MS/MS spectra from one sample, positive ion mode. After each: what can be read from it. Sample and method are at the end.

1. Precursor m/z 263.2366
strong (>30%): 263.2366 [C18H31O+ precursor] 95.0854 [C7H11+] 81.0700 [C6H9+] 109.1011 [C8H13+] 67.0545 [C5H7+] 245.2261 [C18H29+ (loss of H2O)]
medium (5-30%): 123.1167 [C9H15+] 121.1010 [C9H13+] 93.0698 [C7H9+] 83.0856 [C6H11+] 135.1166 [C10H15+] 163.1480 [C12H19+] 147.1167 [C11H15+] 161.1322 [C12H17+] 133.1009 [C10H13+] 69.0701 [C5H9+] 57.0703 [C4H9+] 79.0543 [C6H7+] 107.0855 [C8H11+] 175.1478 [C13H19+ (loss of C5H12O)] 149.1323 [C11H17+] 151.1479 [C11H19+] 119.0853 [C9H11+] 165.1635 [C12H21+ (loss of C6H10O)] 137.1321 [C10H17+] 91.0542 [C7H7+] 105.0698 [C8H9+] 97.1011 [C7H13+]
Composition C18H31O+; not identified further. Class: Fatty Acyls. Elutes at 7.7 min.

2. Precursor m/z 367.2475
strong (>30%): 71.0858 [C5H11+] 99.0805 [C6H11O+] 367.2477 [C21H35O5+ precursor] 81.0699 [C6H9+] 93.0702 [C7H9+] 67.0547 [C5H7+]
medium (5-30%): 95.0857 [C7H11+] 107.0860 [C8H11+] 149.1326 [C11H17+] 79.0544 [C6H7+] 131.0861 [C10H11+] 117.0706 [C9H9+] 121.1011 [C9H13+] 69.0706 [C5H9+] 83.0857 [C6H11+] 80.0902 265.7415 326.1642 240.9538 293.2155
Tentative composition C21H35O5+. Elutes at 7.7 min.

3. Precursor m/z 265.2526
strong (>30%): 265.2518 [C18H33O+ precursor] 95.0855 [C7H11+] 121.1011 [C9H13+] 69.0702 [C5H9+] 81.0700 [C6H9+] 83.0856 [C6H11+] 135.1167 [C10H15+] 97.1012 [C7H13+] 109.1011 [C8H13+] 67.0546 [C5H7+] 247.2418 [C18H31+ (loss of H2O)]
medium (5-30%): 93.0698 [C7H9+] 107.0855 [C8H11+] 55.0547 [C4H7+] 149.1324 [C11H17+] 57.0703 [C4H9+] 111.1167 [C8H15+] 97.0648 [C6H9O+] 79.0544 [C6H7+] 123.1167 [C9H15+] 71.0858 [C5H11+] 111.0803 [C7H11O+] 163.1483 [C12H19+] 151.1484 [C11H19+] 165.1638 [C12H21+] 85.1012 [C6H13+] 137.1324 [C10H17+] 177.1637 [C13H21+ (loss of C5H12O)]
Composition C18H33O+; not identified further. Elutes at 7.7 min.

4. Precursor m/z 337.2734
strong (>30%): 337.2733 [C21H37O3+ precursor] 81.0700 [C6H9+] 95.0855 [C7H11+] 67.0545 [C5H7+] 109.1011 [C8H13+] 69.0701 [C5H9+] 83.0856 [C6H11+]
medium (5-30%): 123.1167 [C9H15+] 57.0339 [C3H5O+] 55.0547 [C4H7+] 97.1011 [C7H13+] 93.0697 [C7H9+] 121.1011 [C9H13+] 107.0854 [C8H11+] 263.2367 [C18H31O+ (loss of C3H6O2)] 135.1168 [C10H15+] 245.2266 [C18H29+ (loss of C3H8O3)] 79.0543 [C6H7+] 133.1013 [C10H13+] 119.0854 [C9H11+] 57.0703 [C4H9+] 147.1166 [C11H15+] 149.1327 [C11H17+] 137.1324 [C10H17+] 91.0540 [C7H7+] 105.0702 [C8H9+] 163.1486 [C12H19+] 161.1327 [C12H17+]
Composition C21H37O3+; not identified further. Elutes at 7.7 min.

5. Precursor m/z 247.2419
strong (>30%): 121.1011 [C9H13+] 247.2418 [C18H31+ precursor] 135.1167 [C10H15+] 107.0855 [C8H11+] 93.0699 [C7H9+] 81.0700 [C6H9+] 95.0855 [C7H11+] 149.1325 [C11H17+ (loss of C7H14)]
medium (5-30%): 67.0545 [C5H7+] 79.0544 [C6H7+] 109.1012 [C8H13+] 163.1481 [C12H19+ (loss of C6H12)] 69.0701 [C5H9+] 83.0856 [C6H11+] 177.1639 [C13H21+ (loss of C5H10)] 123.1167 [C9H15+] 191.1791 [C14H23+ (loss of C4H8)] 165.1637 [C12H21+ (loss of C6H10)] 97.1013 [C7H13+] 55.0547 [C4H7+]
weak (<5%): 122.1042 151.1481 [C11H19+ (loss of C7H12)] 57.0703 [C4H9+] 137.1324 124.0868 71.0857 136.1201 91.0542
Composition C18H31+; not identified further. Elutes at 7.7 min.

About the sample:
Organism or sample type: Mus musculus
MS platform: Q Exactive
Preparation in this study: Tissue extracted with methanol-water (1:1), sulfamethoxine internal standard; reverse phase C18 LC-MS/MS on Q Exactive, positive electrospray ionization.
Extract: methanol-water (1:1)
Method: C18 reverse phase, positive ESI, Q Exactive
Material: ovary
Sex: female
Study: ABX 3D Mouse Plates 17-21
